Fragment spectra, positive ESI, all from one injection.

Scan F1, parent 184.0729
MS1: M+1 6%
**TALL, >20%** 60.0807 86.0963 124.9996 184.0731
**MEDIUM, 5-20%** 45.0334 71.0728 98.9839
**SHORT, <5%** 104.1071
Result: The ion is C5H15NO4P+. (p = 1.00). Retention 848 s. CE 50.
Annotated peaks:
45.0334 C2H5O+ (loss of C3H10NO3P)
60.0807 C3H10N+ (loss of C2H5O4P)
86.0963 C5H12N+ (loss of H3PO4)
98.9839 H4O4P+ (loss of C5H11N)
104.1071 C5H14NO+ (loss of HPO3)
124.9996 C2H6O4P+ (loss of C3H9N)
184.0731 C5H15NO4P+ precursor

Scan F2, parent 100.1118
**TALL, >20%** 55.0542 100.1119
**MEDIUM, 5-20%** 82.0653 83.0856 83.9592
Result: The ion is C6H14N+. (p = 1.00). Retention 849 s. CE 50.
Annotated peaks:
55.0542 C4H7+ (loss of C2H7N)
83.0856 C6H11+ (loss of NH3)
100.1119 C6H14N+ precursor

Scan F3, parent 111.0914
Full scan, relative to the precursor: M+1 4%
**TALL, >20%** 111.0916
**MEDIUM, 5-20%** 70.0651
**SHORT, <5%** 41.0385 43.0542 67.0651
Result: The ion is C6H11N2+. (p = 0.99). Retention 849 s. CE 50.
Annotated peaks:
41.0385 C3H5+ (loss of C3H6N2)
43.0542 C3H7+ (loss of C3H4N2)
70.0651 C4H8N+ (loss of C2H3N)
111.0916 C6H11N2+ precursor

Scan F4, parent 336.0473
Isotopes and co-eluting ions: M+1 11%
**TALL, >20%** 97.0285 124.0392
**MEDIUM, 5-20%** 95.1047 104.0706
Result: nicotinate mononucleotide, O=C([O-])c1ccc[n+](C2OC(COP(=O)(O)O)C(O)C2O)c1; C11H14NO9P, [M+H]+. No standard was run. (p = 0.96). Retention 850 s. CE 50.
Ranked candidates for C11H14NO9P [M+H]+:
0.96 nicotinate mononucleotide, O=C([O-])c1ccc[n+](C2OC(COP(=O)(O)O)C(O)C2O)c1
0.04 something else
Annotated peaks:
97.0285 C5H5O2+
104.0706 C4H10NO2+
124.0392 C6H6NO2+

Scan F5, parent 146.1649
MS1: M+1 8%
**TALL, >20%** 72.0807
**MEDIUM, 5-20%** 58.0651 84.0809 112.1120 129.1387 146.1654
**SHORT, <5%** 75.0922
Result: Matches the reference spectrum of spermidine. Formula C7H19N3, ion [M+H]+, structure NCCCCNCCCN. Belongs to Organonitrogen compounds. Retention 851 s. CE 50.
Annotated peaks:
58.0651 C3H8N+ (loss of C4H12N2)
72.0807 C4H10N+ (loss of C3H10N2)
75.0922 C3H11N2+ (loss of C4H9N)
129.1387 C7H17N2+ (loss of NH3)
146.1654 C7H20N3+ precursor

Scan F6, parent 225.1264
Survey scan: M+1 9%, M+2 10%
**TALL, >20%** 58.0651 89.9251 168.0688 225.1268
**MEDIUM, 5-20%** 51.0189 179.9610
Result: The ion is C8H21N2O3S+. (p = 0.98). Retention 851 s. CE 50.
Annotated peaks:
58.0651 C3H8N+ (loss of C5H13NO3S)
168.0688 C5H14NO3S+ (loss of C3H7N)
225.1268 C8H21N2O3S+ precursor

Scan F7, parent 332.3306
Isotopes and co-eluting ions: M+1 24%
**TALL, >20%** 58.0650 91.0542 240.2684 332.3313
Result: The ion is C23H42N+. Likely class: Benzene and substituted derivatives. (p = 1.00). Retention 852 s. CE 50.
Annotated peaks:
58.0650 C3H8N+
91.0542 C7H7+
240.2684 C16H34N+ (loss of C7H8)
332.3313 C23H42N+ precursor

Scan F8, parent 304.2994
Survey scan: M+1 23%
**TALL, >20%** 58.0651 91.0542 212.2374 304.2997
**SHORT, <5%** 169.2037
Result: The ion is C21H38N+. Likely class: Benzene and substituted derivatives. (p = 1.00). Retention 852 s. CE 50.
Annotated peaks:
58.0651 C3H8N+
91.0542 C7H7+
212.2374 C14H30N+ (loss of C7H8)
304.2997 C21H38N+ precursor

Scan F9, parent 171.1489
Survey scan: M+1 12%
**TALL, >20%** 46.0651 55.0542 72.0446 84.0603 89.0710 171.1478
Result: 3-Cyclohexyl-1,1-dimethylurea, CN(C)C(=O)NC1CCCCC1; C9H18N2O, [M+H]+. No standard was run. Likely class: Organic carbonic acids and derivatives. (p = 0.91). Retention 852 s. CE 50.
Ranked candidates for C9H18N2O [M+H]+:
0.91 3-Cyclohexyl-1,1-dimethylurea, CN(C)C(=O)NC1CCCCC1
0.09 something else
Annotated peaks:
46.0651 C2H8N+ (loss of C7H11NO)
55.0542 C4H7+ (loss of C5H12N2O)
72.0446 C3H6NO+ (loss of C6H13N)
89.0710 C3H9N2O+ (loss of C6H10)
171.1478 C9H19N2O+ precursor

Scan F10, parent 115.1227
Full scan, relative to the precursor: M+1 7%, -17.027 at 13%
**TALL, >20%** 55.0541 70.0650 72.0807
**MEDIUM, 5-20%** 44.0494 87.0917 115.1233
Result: Ion C6H15N2+, likely [M+H]+ of C6H14N2; structure open. (p = 0.74). Retention 852 s. CE 50.
Ranked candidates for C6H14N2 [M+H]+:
0.05 2,4,5-trimethylimidazolidine, CC1NC(C)C(C)N1
0.04 2-methyl-1,3-diazepane, CC1NCCCCN1
0.04 N'-ethenylbutane-1,4-diamine, C=CNCCCCN
0.03 2-(aziridin-1-yl)-2-methylpropan-1-amine, CC(C)(CN)N1CC1
0.84 something else
Annotated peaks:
44.0494 C2H6N+ (loss of C4H9N)
55.0541 C4H7+ (loss of C2H8N2)
70.0650 C4H8N+ (loss of C2H7N)
72.0807 C4H10N+ (loss of C2H5N)
87.0917 C4H11N2+ (loss of C2H4)
115.1233 C6H15N2+ precursor

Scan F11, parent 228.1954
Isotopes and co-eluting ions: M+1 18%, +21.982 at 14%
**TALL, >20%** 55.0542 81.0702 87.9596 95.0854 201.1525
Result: The ion is C13H26NO2+. (p = 1.00). Retention 852 s. CE 50.
Ranked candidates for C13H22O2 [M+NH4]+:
0.35 Neryl propionate, CCC(=O)OCC=C(C)CCC=C(C)C
0.65 something else
Annotated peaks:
55.0542 C4H7+ (loss of C9H19NO2)
81.0702 C6H9+ (loss of C7H17NO2)
95.0854 C7H11+ (loss of C6H15NO2)

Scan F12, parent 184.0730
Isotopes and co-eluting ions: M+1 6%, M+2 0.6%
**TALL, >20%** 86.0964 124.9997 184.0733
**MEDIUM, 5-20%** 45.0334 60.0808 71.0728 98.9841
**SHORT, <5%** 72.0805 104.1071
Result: The ion is C5H15NO4P+. (p = 1.00). Retention 853 s. CE 50.
Annotated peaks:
45.0334 C2H5O+ (loss of C3H10NO3P)
60.0808 C3H10N+ (loss of C2H5O4P)
86.0964 C5H12N+ (loss of H3PO4)
98.9841 H4O4P+ (loss of C5H11N)
104.1071 C5H14NO+ (loss of HPO3)
124.9997 C2H6O4P+ (loss of C3H9N)
184.0733 C5H15NO4P+ precursor

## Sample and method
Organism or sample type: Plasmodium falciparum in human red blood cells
Instrument: Thermo Orbitrap Exploris 240
Time: 8 h
Material: red blood cells
Treatment: vehicle (DMSO)
Health: infected
Strain: PfD7-GFP
This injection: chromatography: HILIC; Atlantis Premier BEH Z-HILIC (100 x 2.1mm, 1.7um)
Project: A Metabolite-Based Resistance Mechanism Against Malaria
